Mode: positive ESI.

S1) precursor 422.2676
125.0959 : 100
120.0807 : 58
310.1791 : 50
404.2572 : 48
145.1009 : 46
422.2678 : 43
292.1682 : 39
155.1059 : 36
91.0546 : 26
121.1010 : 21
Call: The ion is C27H36NO3+. It comes off at 209 s.
Annotated peaks: 91.0546 C7H7+; 120.0807 C8H10N+; 121.1010 C9H13+; 125.0959 C8H13O+; 145.1009 C11H13+; 310.1791 C20H24NO2+; 404.2572 C27H34NO2+ (H2O lost); 422.2678 C27H36NO3+ (precursor)

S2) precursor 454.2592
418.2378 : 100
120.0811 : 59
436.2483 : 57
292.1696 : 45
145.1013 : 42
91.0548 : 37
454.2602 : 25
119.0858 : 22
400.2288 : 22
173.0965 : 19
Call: The ion is C27H36NO5+. It comes off at 211 s.
Annotated peaks: 91.0548 C7H7+; 119.0858 C9H11+; 120.0811 C8H10N+; 145.1013 C11H13+; 173.0965 C12H13O+; 292.1696 C20H22NO+; 400.2288 C27H30NO2+ (3 H2O lost); 418.2378 C27H32NO3+ (2 H2O lost); 436.2483 C27H34NO4+ (H2O lost); 454.2602 C27H36NO5+ (precursor)

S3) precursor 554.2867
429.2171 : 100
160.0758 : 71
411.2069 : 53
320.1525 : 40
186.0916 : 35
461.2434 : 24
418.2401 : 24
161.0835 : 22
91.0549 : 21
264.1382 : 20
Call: The ion is C30H40N3O7+. It comes off at 211 s.
Annotated peaks: 91.0549 C7H7+; 160.0758 C10H10NO+; 161.0835 C10H11NO+•; 186.0916 C12H12NO+; 264.1382 C18H18NO+; 320.1525 C20H20N2O2+•; 411.2069 C27H27N2O2+; 418.2401 C27H32NO3+; 429.2171 C27H29N2O3+; 461.2434 C28H33N2O4+ (C2H7NO3 lost)

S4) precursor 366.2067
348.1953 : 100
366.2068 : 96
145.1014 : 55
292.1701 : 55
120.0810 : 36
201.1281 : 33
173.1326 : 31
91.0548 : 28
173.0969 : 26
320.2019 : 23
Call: The ion is C23H28NO3+. It comes off at 213 s.
Annotated peaks: 91.0548 C7H7+; 120.0810 C8H10N+; 145.1014 C11H13+; 173.0969 C12H13O+; 173.1326 C13H17+; 201.1281 C14H17O+; 292.1701 C20H22NO+ (C3H6O2 lost); 320.2019 C22H26NO+ (CH2O2 lost); 348.1953 C23H26NO2+ (H2O lost); 366.2068 C23H28NO3+ (precursor)

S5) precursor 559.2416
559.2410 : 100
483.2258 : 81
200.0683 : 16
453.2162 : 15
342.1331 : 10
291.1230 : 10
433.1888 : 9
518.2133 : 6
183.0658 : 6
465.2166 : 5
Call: The ion is C30H36N2NaO7+. Another ion of the same compound would help confirm this. It comes off at 213 s.
Annotated peaks: 183.0658 C9H11O4+; 200.0683 C10H11NNaO2+; 483.2258 C28H32N2NaO4+ (C2H4O3 lost); 518.2133 C28H33NNaO7+ (C2H3N lost); 559.2410 C30H36N2NaO7+ (precursor)

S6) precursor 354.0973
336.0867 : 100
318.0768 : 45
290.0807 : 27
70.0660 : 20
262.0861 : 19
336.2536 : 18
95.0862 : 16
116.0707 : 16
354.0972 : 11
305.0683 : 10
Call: Ion C19H16NO6+, likely [M+H]+ of C19H15NO6; structure open. It comes off at 214 s.
Annotated peaks: 70.0660 C4H8N+; 262.0861 C17H12NO2+ (C2H4O4 lost); 290.0807 C18H12NO3+ (CH2O2 + H2O lost); 318.0768 C19H12NO4+ (2 H2O lost); 336.0867 C19H14NO5+ (H2O lost); 354.0972 C19H16NO6+ (precursor)

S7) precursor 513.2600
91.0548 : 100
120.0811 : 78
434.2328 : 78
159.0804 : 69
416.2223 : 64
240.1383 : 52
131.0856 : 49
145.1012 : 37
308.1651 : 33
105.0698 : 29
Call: [M+NH4]+ of C28H33NO7. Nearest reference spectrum Cytochalasine, C12C=CCC(C)C(=O)C(C)(O)C=COC(=O)OC13C(O)=NC(Cc1ccccc1)C3C(C)C1(C)OC21; the fit is partial, so an isomer is as likely. Belongs to Cytochalasans. It comes off at 216 s.
Annotated peaks: 91.0548 C7H7+; 105.0698 C8H9+; 120.0811 C8H10N+; 131.0856 C10H11+; 145.1012 C11H13+; 159.0804 C11H11O+; 240.1383 C16H18NO+; 308.1651 C20H22NO2+; 416.2223 C27H30NO3+ (CH7NO4 lost); 434.2328 C27H32NO4+ (CH5NO3 lost)

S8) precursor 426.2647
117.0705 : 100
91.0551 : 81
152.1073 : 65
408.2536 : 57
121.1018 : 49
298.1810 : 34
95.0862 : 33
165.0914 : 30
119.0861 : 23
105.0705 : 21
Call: The ion is C26H36NO4+. It comes off at 217 s.
Annotated peaks: 91.0551 C7H7+; 95.0862 C7H11+; 105.0705 C8H9+; 117.0705 C9H9+; 119.0861 C9H11+; 121.1018 C9H13+; 152.1073 C9H14NO+; 165.0914 C10H13O2+; 298.1810 C19H24NO2+; 408.2536 C26H34NO3+ (H2O lost)

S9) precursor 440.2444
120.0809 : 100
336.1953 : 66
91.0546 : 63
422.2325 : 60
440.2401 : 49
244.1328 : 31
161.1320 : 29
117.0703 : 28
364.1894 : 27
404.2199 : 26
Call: The ion is C26H34NO5+. It comes off at 218 s.
Annotated peaks: 91.0546 C7H7+; 117.0703 C9H9+; 120.0809 C8H10N+; 161.1320 C12H17+; 244.1328 C15H18NO2+; 336.1953 C22H26NO2+; 422.2325 C26H32NO4+ (H2O lost); 440.2401 C26H34NO5+ (precursor)

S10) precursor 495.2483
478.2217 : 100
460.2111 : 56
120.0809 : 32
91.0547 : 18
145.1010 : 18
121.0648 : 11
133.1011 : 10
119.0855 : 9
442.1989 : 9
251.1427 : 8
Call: Ion C28H35N2O6+, likely [M+NH4]+ of C28H31NO6; structure open. It comes off at 218 s.
Annotated peaks: 91.0547 C7H7+; 119.0855 C9H11+; 120.0809 C8H10N+; 121.0648 C8H9O+; 133.1011 C10H13+; 145.1010 C11H13+; 251.1427 C18H19O+; 460.2111 C28H30NO5+ (H2O + NH3 lost); 478.2217 C28H32NO6+ (NH3 lost)

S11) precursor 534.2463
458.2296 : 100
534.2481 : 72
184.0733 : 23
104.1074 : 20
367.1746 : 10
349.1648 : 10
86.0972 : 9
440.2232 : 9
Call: The ion is C29H37NNaO7+. Another ion of the same compound would help confirm this. It comes off at 219 s.
Annotated peaks: 86.0972 C5H12N+; 104.1074 C5H14NO+; 184.0733 C10H11NNaO+; 458.2296 C27H33NNaO4+ (C2H4O3 lost); 534.2481 C29H37NNaO7+ (precursor)

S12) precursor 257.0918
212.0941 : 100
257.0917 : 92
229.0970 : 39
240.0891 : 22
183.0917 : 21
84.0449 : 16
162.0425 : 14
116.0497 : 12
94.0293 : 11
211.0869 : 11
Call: The ion is C14H13N2O3+. It comes off at 219 s.
Annotated peaks: 84.0449 C4H6NO+; 94.0293 C5H4NO+; 116.0497 C8H6N+; 162.0425 C8H6N2O2+•; 183.0917 C12H11N2+ (C2H2O3 lost); 211.0869 C13H11N2O+ (CH2O2 lost); 212.0941 C13H12N2O+•; 229.0970 C13H13N2O2+ (CO lost); 240.0891 C14H12N2O2+•; 257.0917 C14H13N2O3+ (precursor)

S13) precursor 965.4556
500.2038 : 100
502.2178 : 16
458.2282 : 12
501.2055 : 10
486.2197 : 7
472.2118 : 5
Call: No confident match or formula. It comes off at 220 s.

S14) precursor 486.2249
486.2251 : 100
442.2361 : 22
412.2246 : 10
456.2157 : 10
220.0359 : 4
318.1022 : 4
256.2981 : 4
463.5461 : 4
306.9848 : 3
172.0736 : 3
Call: The ion is C28H33NNaO5+. Another ion of the same compound would help confirm this. It comes off at 221 s.
Annotated peaks: 172.0736 C9H11NNaO+; 412.2246 C26H31NNaO2+ (C2H2O3 lost); 442.2361 C27H33NNaO3+ (CO2 lost); 456.2157 C27H31NNaO4+ (CH2O lost); 486.2251 C28H33NNaO5+ (precursor)

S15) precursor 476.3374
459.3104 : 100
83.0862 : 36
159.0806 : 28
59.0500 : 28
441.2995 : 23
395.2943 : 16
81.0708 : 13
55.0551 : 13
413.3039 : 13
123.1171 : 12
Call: Ion C28H46NO5+, likely [M+NH4]+ of C28H42O5; structure open. It comes off at 223 s.
Annotated peaks: 55.0551 C4H7+; 59.0500 C3H7O+; 81.0708 C6H9+; 83.0862 C6H11+; 123.1171 C9H15+; 159.0806 C11H11O+; 395.2943 C27H39O2+ (CH7NO3 lost); 413.3039 C27H41O3+ (CH5NO2 lost); 441.2995 C28H41O4+ (H2O + NH3 lost); 459.3104 C28H43O5+ (NH3 lost)

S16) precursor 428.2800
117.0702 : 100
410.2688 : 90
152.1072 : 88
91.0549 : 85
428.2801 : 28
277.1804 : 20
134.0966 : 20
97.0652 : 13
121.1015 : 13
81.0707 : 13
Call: The ion is C26H38NO4+. It comes off at 224 s.
Annotated peaks: 81.0707 C6H9+; 91.0549 C7H7+; 97.0652 C6H9O+; 117.0702 C9H9+; 121.1015 C9H13+; 134.0966 C9H12N+; 152.1072 C9H14NO+; 277.1804 C17H25O3+; 410.2688 C26H36NO3+ (H2O lost); 428.2801 C26H38NO4+ (precursor)

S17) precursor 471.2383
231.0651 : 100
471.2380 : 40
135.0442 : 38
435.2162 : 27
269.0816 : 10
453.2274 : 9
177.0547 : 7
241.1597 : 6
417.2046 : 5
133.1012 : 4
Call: Ion C27H35O7+, likely [M+H]+ of C27H34O7; structure open. Likely class: Naphthopyrans. It comes off at 224 s.
Possible structures for C27H34O7 [M+H]+ (probability): Arigsugacin I, COc1ccc(-c2cc3c(c(=O)o2)CC2(O)C(C)(CCC4(O)C(C)(C)C(O)CCC24C)O3)cc1 (6%); COc1ccc(-c2cc3c(c(=O)o2)C(O)C2C(C)(CCC4(O)C(C)(C)C(O)CCC24C)O3)cc1 (in silico) (4%); none of these (90%)
Annotated peaks: 133.1012 C10H13+; 135.0442 C8H7O2+; 177.0547 C10H9O3+; 231.0651 C13H11O4+; 241.1597 C17H21O+; 269.0816 C16H13O4+; 417.2046 C27H29O4+ (3 H2O lost); 435.2162 C27H31O5+ (2 H2O lost); 453.2274 C27H33O6+ (H2O lost); 471.2380 C27H35O7+ (precursor)

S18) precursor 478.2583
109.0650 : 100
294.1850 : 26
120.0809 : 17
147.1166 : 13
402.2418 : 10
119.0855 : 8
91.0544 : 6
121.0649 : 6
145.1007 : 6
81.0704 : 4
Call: The ion is C29H36NO5+. It comes off at 229 s.
Possible structures for C29H35NO5 [M+H]+ (probability): Cytochalasin A, C=C1C(C)C2C(Cc3ccccc3)NC(=O)C23OC(=O)C=CC(=O)CCCC(C)CC=CC3C1O (9%); COC(=O)OC12C(=O)NC(Cc3ccccc3)C1C(C)C(C)=CC2C=CCC(C)c1ccc(C)o1 (in silico) (3%); none of these (88%)
Annotated peaks: 81.0704 C6H9+; 91.0544 C7H7+; 109.0650 C7H9O+; 119.0855 C9H11+; 120.0809 C8H10N+; 121.0649 C8H9O+; 145.1007 C11H13+; 147.1166 C11H15+; 294.1850 C20H24NO+

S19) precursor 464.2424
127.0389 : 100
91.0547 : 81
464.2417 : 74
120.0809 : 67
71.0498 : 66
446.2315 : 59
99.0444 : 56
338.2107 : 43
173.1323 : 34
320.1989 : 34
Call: The ion is C28H34NO5+. It comes off at 229 s.
Possible structures for C28H33NO5 [M+H]+ (probability): CC1=CCC(=O)OC23C(=O)NC(Cc4ccccc4)C2C(C)C2(C)OC2C3C=CCC(C)C1=O (9%); cytochalasin Z17, CC1=CCC(=O)OC23C(=O)NC(Cc4ccccc4)C2C(C)=C(C)C(O)C3C=CCC(C)C1=O (7%); none of these (84%)
Annotated peaks: 71.0498 C4H7O+; 91.0547 C7H7+; 99.0444 C5H7O2+; 120.0809 C8H10N+; 127.0389 C6H7O3+; 173.1323 C13H17+; 320.1989 C19H28O4+•; 338.2107 C22H28NO2+; 446.2315 C28H32NO4+ (H2O lost); 464.2417 C28H34NO5+ (precursor)

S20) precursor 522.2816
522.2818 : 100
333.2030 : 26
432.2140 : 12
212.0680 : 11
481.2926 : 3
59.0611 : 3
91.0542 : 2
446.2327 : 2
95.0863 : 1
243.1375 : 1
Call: Ion C29H41NNaO6+, likely [M+Na]+ of C29H41NO6; structure open. It comes off at 230 s.
Annotated peaks: 91.0542 C7H7+; 95.0863 C7H11+; 212.0680 C11H11NNaO2+; 333.2030 C18H30NaO4+; 432.2140 C25H31NNaO4+ (C4H10O2 lost); 522.2818 C29H41NNaO6+ (precursor)

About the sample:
Organism: Solanum tuberosum
Mass spectrometer: Orbitrap
Material: tuber skin (periderm)
Extract: methanol with 1% acetic acid
Keywords: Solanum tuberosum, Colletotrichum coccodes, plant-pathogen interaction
